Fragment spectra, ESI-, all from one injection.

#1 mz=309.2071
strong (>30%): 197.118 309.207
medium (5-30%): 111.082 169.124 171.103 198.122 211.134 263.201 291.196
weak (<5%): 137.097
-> The ion is C18H29O4-. Estimated probability 1.00. Collision energy 27.5.
Peak assignments: 309.207 C18H29O4- (precursor) | 291.196 C18H27O3- | 263.201 C17H27O2- | 211.134 C12H19O3- | 197.118 C11H17O3- | 171.103 C9H15O3- | 169.124 C10H17O2- | 137.097 C9H13O- | 111.082 C7H11O-

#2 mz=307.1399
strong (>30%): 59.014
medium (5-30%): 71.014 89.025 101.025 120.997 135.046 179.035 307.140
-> C13H23O8-; most likely C13H24O8 as [M-H]-. No structure assigned. Likely class: Fatty Acyls. Estimated probability 0.99. Collision energy 27.5.
Peak assignments: 307.140 C13H23O8- (precursor) | 135.046 C8H7O2- | 101.025 C4H5O3- | 89.025 C3H5O3- | 71.014 C3H3O2- | 59.014 C2H3O2-

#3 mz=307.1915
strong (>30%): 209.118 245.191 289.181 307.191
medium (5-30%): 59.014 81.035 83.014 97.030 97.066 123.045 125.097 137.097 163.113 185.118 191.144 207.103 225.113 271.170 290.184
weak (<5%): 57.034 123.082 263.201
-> C18H27O4-; most likely C18H28O4 as [M-H]-. No structure assigned. Estimated probability 1.00. Collision energy 27.5.
Peak assignments: 307.191 C18H27O4- (precursor) | 289.181 C18H25O3- | 271.170 C18H23O2- | 245.191 C17H25O- | 225.113 C12H17O4- | 209.118 C12H17O3- | 207.103 C12H15O3- | 191.144 C13H19O- | 185.118 C10H17O3- | 163.113 C11H15O- | 137.097 C9H13O- | 125.097 C8H13O- | 123.082 C8H11O- | 123.045 C7H7O2- | 97.066 C6H9O- | 97.030 C5H5O2- | 83.014 C4H3O2- | 81.035 C5H5O- | 59.014 C2H3O2- | 57.034 C3H5O-

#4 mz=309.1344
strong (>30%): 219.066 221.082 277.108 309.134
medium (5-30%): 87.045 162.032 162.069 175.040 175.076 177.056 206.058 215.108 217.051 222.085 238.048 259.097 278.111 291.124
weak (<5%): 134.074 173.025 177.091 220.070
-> The ion is C16H21O6-. Estimated probability 1.00. Collision energy 27.5.
Peak assignments: 309.134 C16H21O6- (precursor) | 291.124 C16H19O5- | 277.108 C15H17O5- | 259.097 C15H15O4- | 238.048 C11H10O6-• | 221.082 C12H13O4- | 219.066 C12H11O4- | 215.108 C14H15O2- | 206.058 C11H10O4-• | 177.091 C11H13O2- | 177.056 C10H9O3- | 175.076 C11H11O2- | 175.040 C10H7O3- | 162.069 C10H10O2-• | 162.032 C9H6O3-• | 87.045 C4H7O2-

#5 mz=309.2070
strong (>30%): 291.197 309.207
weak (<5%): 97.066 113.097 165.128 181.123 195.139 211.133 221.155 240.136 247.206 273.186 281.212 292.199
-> The ion is C18H29O4-. Estimated probability 1.00. Collision energy 27.5.
Peak assignments: 309.207 C18H29O4- (precursor) | 291.197 C18H27O3- | 281.212 C17H29O3- | 273.186 C18H25O2- | 247.206 C17H27O- | 221.155 C14H21O2- | 211.133 C12H19O3- | 195.139 C12H19O2- | 181.123 C11H17O2- | 165.128 C11H17O- | 113.097 C7H13O- | 97.066 C6H9O-

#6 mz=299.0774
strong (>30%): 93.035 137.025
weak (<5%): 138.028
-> C13H15O8-; most likely C13H16O8 as [M-H]-. No structure assigned. Likely class: Organooxygen compounds. Estimated probability 1.00. Collision energy 27.5.
Ranked candidates for C13H16O8 [M-H]-: Benzoic acid + 1O, O-Hex, O=C(O)c1ccc(OC2OC(CO)C(O)C(O)C2O)cc1 (15%) | other (85%)
Peak assignments: 137.025 C7H5O3- | 93.035 C6H5O-

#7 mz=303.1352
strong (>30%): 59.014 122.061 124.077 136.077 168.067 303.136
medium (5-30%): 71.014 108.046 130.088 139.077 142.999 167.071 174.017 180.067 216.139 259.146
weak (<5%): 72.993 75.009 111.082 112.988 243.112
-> C16H19N2O4-; most likely C16H20N2O4 as [M-H]-. No structure assigned. Estimated probability 0.97. Collision energy 27.5.
Peak assignments: 303.136 C16H19N2O4- (precursor) | 259.146 C15H19N2O2- | 216.139 C14H18NO- | 180.067 C9H10NO3- | 168.067 C8H10NO3- | 167.071 C9H11O3- | 139.077 C8H11O2- | 136.077 C8H10NO- | 130.088 C6H12NO2- | 124.077 C7H10NO- | 122.061 C7H8NO- | 112.988 C4HO4- | 111.082 C7H11O- | 108.046 C6H6NO- | 75.009 C2H3O3- | 72.993 C2HO3- | 71.014 C3H3O2- | 59.014 C2H3O2-

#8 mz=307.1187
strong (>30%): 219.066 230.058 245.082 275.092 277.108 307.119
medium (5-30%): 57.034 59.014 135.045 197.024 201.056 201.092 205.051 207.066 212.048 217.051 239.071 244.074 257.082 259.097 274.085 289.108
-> C16H19O6-; most likely C16H20O6 as [M-H]-. No structure assigned. Estimated probability 0.99. Collision energy 27.5.
Ranked candidates for C16H20O6 [M-H]-: Biatriosporin H, COc1cc(O)c2c(c1)C(=O)C1CC(C)(OC)OCC1C2O (6%) | Corynesporol, COc1cc(OC)c2c(c1)C(=O)C1CC(C)(O)OCC1C2O (6%) | Herbarone, COc1cc(OC)c2c(c1)C(=O)C1CC(O)CC2(O)C1CO (4%) | other (84%)
Peak assignments: 307.119 C16H19O6- (precursor) | 289.108 C16H17O5- | 277.108 C15H17O5- | 275.092 C15H15O5- | 259.097 C15H15O4- | 257.082 C15H13O4- | 245.082 C14H13O4- | 239.071 C15H11O3- | 230.058 C13H10O4-• | 219.066 C12H11O4- | 217.051 C12H9O4- | 212.048 C13H8O3-• | 207.066 C11H11O4- | 205.051 C11H9O4- | 201.092 C13H13O2- | 201.056 C12H9O3- | 135.045 C8H7O2- | 59.014 C2H3O2- | 57.034 C3H5O-

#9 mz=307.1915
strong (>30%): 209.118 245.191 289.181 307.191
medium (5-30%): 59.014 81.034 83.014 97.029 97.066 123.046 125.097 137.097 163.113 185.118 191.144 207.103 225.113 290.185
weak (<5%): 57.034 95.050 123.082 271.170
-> C18H27O4-; most likely C18H28O4 as [M-H]-. No structure assigned. Estimated probability 1.00. Collision energy 27.5.
Peak assignments: 307.191 C18H27O4- (precursor) | 289.181 C18H25O3- | 271.170 C18H23O2- | 245.191 C17H25O- | 225.113 C12H17O4- | 209.118 C12H17O3- | 207.103 C12H15O3- | 191.144 C13H19O- | 185.118 C10H17O3- | 163.113 C11H15O- | 137.097 C9H13O- | 125.097 C8H13O- | 123.082 C8H11O- | 123.046 C7H7O2- | 97.066 C6H9O- | 97.029 C5H5O2- | 95.050 C6H7O- | 83.014 C4H3O2- | 81.034 C5H5O- | 59.014 C2H3O2- | 57.034 C3H5O-

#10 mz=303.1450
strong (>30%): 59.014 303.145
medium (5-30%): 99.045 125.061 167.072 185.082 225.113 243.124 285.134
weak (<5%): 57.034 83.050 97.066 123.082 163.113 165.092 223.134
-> The ion is C14H23O7-. Estimated probability 1.00. Collision energy 27.5.
Peak assignments: 303.145 C14H23O7- (precursor) | 285.134 C14H21O6- | 243.124 C12H19O5- | 225.113 C12H17O4- | 223.134 C13H19O3- | 185.082 C9H13O4- | 167.072 C9H11O3- | 165.092 C10H13O2- | 163.113 C11H15O- | 125.061 C7H9O2- | 123.082 C8H11O- | 99.045 C5H7O2- | 97.066 C6H9O- | 83.050 C5H7O- | 59.014 C2H3O2- | 57.034 C3H5O-

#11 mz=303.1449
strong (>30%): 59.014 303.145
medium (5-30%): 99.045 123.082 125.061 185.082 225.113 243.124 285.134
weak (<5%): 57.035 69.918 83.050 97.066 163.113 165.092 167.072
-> The ion is C14H23O7-. Estimated probability 1.00. Collision energy 27.5.
Peak assignments: 303.145 C14H23O7- (precursor) | 285.134 C14H21O6- | 243.124 C12H19O5- | 225.113 C12H17O4- | 185.082 C9H13O4- | 167.072 C9H11O3- | 165.092 C10H13O2- | 163.113 C11H15O- | 125.061 C7H9O2- | 123.082 C8H11O- | 99.045 C5H7O2- | 97.066 C6H9O- | 83.050 C5H7O- | 59.014 C2H3O2- | 57.035 C3H5O-

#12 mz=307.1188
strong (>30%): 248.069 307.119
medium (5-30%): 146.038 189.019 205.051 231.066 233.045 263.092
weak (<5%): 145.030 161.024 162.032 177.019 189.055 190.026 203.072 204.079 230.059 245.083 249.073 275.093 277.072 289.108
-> C16H19O6-; most likely C16H20O6 as [M-H]-. No structure assigned. Estimated probability 1.00. Collision energy 27.5.
Peak assignments: 307.119 C16H19O6- (precursor) | 289.108 C16H17O5- | 277.072 C14H13O6- | 275.093 C15H15O5- | 263.092 C14H15O5- | 248.069 C13H12O5-• | 245.083 C14H13O4- | 233.045 C12H9O5- | 231.066 C13H11O4- | 205.051 C11H9O4- | 204.079 C12H12O3-• | 203.072 C12H11O3- | 189.055 C11H9O3- | 177.019 C9H5O4- | 162.032 C9H6O3-• | 161.024 C9H5O3- | 146.038 C9H6O2-• | 145.030 C9H5O2-

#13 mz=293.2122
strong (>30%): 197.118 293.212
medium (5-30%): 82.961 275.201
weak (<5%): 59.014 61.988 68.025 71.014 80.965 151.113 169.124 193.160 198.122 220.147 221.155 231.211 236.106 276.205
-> The ion is C18H29O3-. Likely class: Fatty Acyls. Estimated probability 1.00. Collision energy 27.5.
Peak assignments: 293.212 C18H29O3- (precursor) | 275.201 C18H27O2- | 231.211 C17H27- | 221.155 C14H21O2- | 197.118 C11H17O3- | 193.160 C13H21O- | 169.124 C10H17O2- | 151.113 C10H15O- | 71.014 C3H3O2- | 59.014 C2H3O2-

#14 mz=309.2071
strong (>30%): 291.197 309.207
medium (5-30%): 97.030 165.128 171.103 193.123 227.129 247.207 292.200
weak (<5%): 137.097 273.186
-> The ion is C18H29O4-. Estimated probability 1.00. Collision energy 27.5.
Peak assignments: 309.207 C18H29O4- (precursor) | 291.197 C18H27O3- | 273.186 C18H25O2- | 247.207 C17H27O- | 227.129 C12H19O4- | 193.123 C12H17O2- | 171.103 C9H15O3- | 165.128 C11H17O- | 137.097 C9H13O- | 97.030 C5H5O2-

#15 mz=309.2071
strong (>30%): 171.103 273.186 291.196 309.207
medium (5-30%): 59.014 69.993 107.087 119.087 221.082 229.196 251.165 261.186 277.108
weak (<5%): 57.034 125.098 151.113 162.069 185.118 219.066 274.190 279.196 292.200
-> The ion is C18H29O4-. Estimated probability 1.00. Collision energy 27.5.
Peak assignments: 309.207 C18H29O4- (precursor) | 291.196 C18H27O3- | 279.196 C17H27O3- | 273.186 C18H25O2- | 261.186 C17H25O2- | 251.165 C15H23O3- | 229.196 C17H25- | 185.118 C10H17O3- | 171.103 C9H15O3- | 151.113 C10H15O- | 125.098 C8H13O- | 119.087 C9H11- | 107.087 C8H11- | 59.014 C2H3O2- | 57.034 C3H5O-

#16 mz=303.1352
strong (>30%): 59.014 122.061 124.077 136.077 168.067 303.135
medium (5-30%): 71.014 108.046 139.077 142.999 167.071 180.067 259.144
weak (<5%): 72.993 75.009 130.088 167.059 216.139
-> C16H19N2O4-; most likely C16H20N2O4 as [M-H]-. No structure assigned. Estimated probability 0.98. Collision energy 27.5.
Peak assignments: 303.135 C16H19N2O4- (precursor) | 216.139 C14H18NO- | 180.067 C9H10NO3- | 168.067 C8H10NO3- | 167.071 C9H11O3- | 139.077 C8H11O2- | 136.077 C8H10NO- | 130.088 C6H12NO2- | 124.077 C7H10NO- | 122.061 C7H8NO- | 108.046 C6H6NO- | 75.009 C2H3O3- | 72.993 C2HO3- | 71.014 C3H3O2- | 59.014 C2H3O2-

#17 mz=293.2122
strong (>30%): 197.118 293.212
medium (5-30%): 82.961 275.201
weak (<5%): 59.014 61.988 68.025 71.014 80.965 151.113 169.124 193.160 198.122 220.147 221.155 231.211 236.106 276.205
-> The ion is C18H29O3-. Likely class: Fatty Acyls. Estimated probability 1.00. Collision energy 27.5.
Peak assignments: 293.212 C18H29O3- (precursor) | 275.201 C18H27O2- | 231.211 C17H27- | 221.155 C14H21O2- | 197.118 C11H17O3- | 193.160 C13H21O- | 169.124 C10H17O2- | 151.113 C10H15O- | 71.014 C3H3O2- | 59.014 C2H3O2-

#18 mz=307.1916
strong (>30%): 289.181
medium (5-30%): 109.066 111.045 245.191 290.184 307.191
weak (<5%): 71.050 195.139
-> C18H27O4-; most likely C18H28O4 as [M-H]-. No structure assigned. Estimated probability 1.00. Collision energy 27.5.
Ranked candidates for C18H28O4 [M-H]-: 8-[2-oxo-5-[(E)-3-oxopent-1-enyl]cyclopentyl]octanoic acid, CCC(=O)C=CC1CCC(=O)C1CCCCCCCC(=O)O (22%) | other (78%)
Peak assignments: 307.191 C18H27O4- (precursor) | 289.181 C18H25O3- | 245.191 C17H25O- | 195.139 C12H19O2- | 111.045 C6H7O2- | 109.066 C7H9O- | 71.050 C4H7O-

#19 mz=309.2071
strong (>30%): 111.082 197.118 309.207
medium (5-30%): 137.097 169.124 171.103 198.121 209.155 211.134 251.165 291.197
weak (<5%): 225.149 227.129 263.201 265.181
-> The ion is C18H29O4-. Estimated probability 1.00. Collision energy 27.5.
Peak assignments: 309.207 C18H29O4- (precursor) | 291.197 C18H27O3- | 265.181 C16H25O3- | 227.129 C12H19O4- | 225.149 C13H21O3- | 211.134 C12H19O3- | 209.155 C13H21O2- | 197.118 C11H17O3- | 171.103 C9H15O3- | 169.124 C10H17O2- | 137.097 C9H13O- | 111.082 C7H11O-

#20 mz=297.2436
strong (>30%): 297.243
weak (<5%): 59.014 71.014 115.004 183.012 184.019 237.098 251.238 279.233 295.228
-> The ion is C18H33O3-. Estimated probability 0.99. Collision energy 27.5.
Peak assignments: 297.243 C18H33O3- (precursor) | 279.233 C18H31O2- | 251.238 C17H31O- | 71.014 C3H3O2- | 59.014 C2H3O2-

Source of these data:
Organism listed for the study: Coriandrum sativum
Mass spectrometer: Q Exactive
Project: Reference metabolome of Coriandrum sativum, several tissues, redundant spectra removed
